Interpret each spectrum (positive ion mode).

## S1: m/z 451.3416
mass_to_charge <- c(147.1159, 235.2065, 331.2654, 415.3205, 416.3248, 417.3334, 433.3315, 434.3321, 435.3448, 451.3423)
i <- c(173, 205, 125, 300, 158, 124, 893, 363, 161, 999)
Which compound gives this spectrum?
The ion is C27H47O5+. Estimated probability 0.98. RT = 4.8 min.
Assigned peaks: m/z 451.3423 precursor; m/z 433.3315 C27H45O4+ loss of H2O; m/z 415.3205 C27H43O3+ loss of 2 H2O; m/z 235.2065 C16H27O+; m/z 147.1159 C11H15+

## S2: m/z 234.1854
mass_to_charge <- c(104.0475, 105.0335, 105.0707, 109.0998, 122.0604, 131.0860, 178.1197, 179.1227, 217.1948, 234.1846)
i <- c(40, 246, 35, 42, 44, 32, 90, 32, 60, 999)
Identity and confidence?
C15H24NO+; most likely C15H23NO as [M+H]+. No structure assigned. Likely class: Benzene and substituted derivatives. Estimated probability 0.94. RT = 4.5 min.
Assigned peaks: m/z 234.1846 precursor; m/z 131.0860 C10H11+; m/z 122.0604 C7H8NO+; m/z 105.0707 C8H9+; m/z 105.0335 C7H5O+
Candidates for C15H23NO [M+H]+, with the chance of each: 51% N,N-dibutylbenzamide, CCCCN(CCCC)C(=O)c1ccccc1; 49% something else

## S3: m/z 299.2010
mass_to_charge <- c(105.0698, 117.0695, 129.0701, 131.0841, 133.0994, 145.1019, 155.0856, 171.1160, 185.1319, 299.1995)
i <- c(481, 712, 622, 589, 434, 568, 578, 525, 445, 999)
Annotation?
The ion is C20H27O2+. Estimated probability 1.00. RT = 5.3 min.
Assigned peaks: m/z 299.1995 precursor; m/z 185.1319 C14H17+; m/z 171.1160 C13H15+; m/z 155.0856 C12H11+; m/z 145.1019 C11H13+; m/z 129.0701 C10H9+; m/z 117.0695 C9H9+; m/z 105.0698 C8H9+

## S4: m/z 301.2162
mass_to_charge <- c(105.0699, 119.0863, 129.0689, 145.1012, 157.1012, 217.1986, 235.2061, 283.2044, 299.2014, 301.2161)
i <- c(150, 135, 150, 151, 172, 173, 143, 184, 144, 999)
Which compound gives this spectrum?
The ion is C20H29O2+. Estimated probability 1.00. RT = 5.0 min.
Assigned peaks: m/z 301.2161 precursor; m/z 283.2044 C20H27O+ loss of H2O; m/z 235.2061 C16H27O+ loss of C4H2O; m/z 157.1012 C12H13+; m/z 145.1012 C11H13+; m/z 129.0689 C10H9+; m/z 119.0863 C9H11+; m/z 105.0699 C8H9+

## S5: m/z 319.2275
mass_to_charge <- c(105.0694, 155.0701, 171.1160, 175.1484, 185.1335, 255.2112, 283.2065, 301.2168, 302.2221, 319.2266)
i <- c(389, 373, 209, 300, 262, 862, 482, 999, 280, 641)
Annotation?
The ion is C20H31O3+. Estimated probability 1.00. RT = 6.3 min.
Assigned peaks: m/z 319.2266 precursor; m/z 301.2168 C20H29O2+ loss of H2O; m/z 283.2065 C20H27O+ loss of 2 H2O; m/z 255.2112 C19H27+ loss of CH2O2 + H2O; m/z 185.1335 C14H17+; m/z 175.1484 C13H19+; m/z 171.1160 C13H15+; m/z 155.0701 C8H11O3+; m/z 105.0694 C8H9+

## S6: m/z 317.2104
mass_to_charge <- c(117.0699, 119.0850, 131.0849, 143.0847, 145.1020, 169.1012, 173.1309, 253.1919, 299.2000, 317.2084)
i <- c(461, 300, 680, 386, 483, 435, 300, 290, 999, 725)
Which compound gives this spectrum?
The ion is C20H29O3+. Estimated probability 0.99. RT = 5.6 min.
Assigned peaks: m/z 317.2084 precursor; m/z 299.2000 C20H27O2+ loss of H2O; m/z 169.1012 C13H13+; m/z 145.1020 C11H13+; m/z 143.0847 C11H11+; m/z 131.0849 C10H11+; m/z 119.0850 C9H11+; m/z 117.0699 C9H9+

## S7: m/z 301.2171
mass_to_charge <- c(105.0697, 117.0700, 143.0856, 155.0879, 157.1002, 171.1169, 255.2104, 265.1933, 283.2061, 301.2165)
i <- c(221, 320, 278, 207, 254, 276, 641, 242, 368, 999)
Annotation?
The ion is C20H29O2+. Estimated probability 1.00. Possibly an in-source product of S5. RT = 6.4 min.
Assigned peaks: m/z 301.2165 precursor; m/z 283.2061 C20H27O+ loss of H2O; m/z 265.1933 C20H25+ loss of 2 H2O; m/z 255.2104 C19H27+ loss of CH2O2; m/z 171.1169 C13H15+; m/z 157.1002 C12H13+; m/z 143.0856 C11H11+; m/z 117.0700 C9H9+; m/z 105.0697 C8H9+

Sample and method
Organism or sample type: Cyanobacteria
Acquired on: maXis
Title: Cyanobacteria Plate 32 33 34
MassIVE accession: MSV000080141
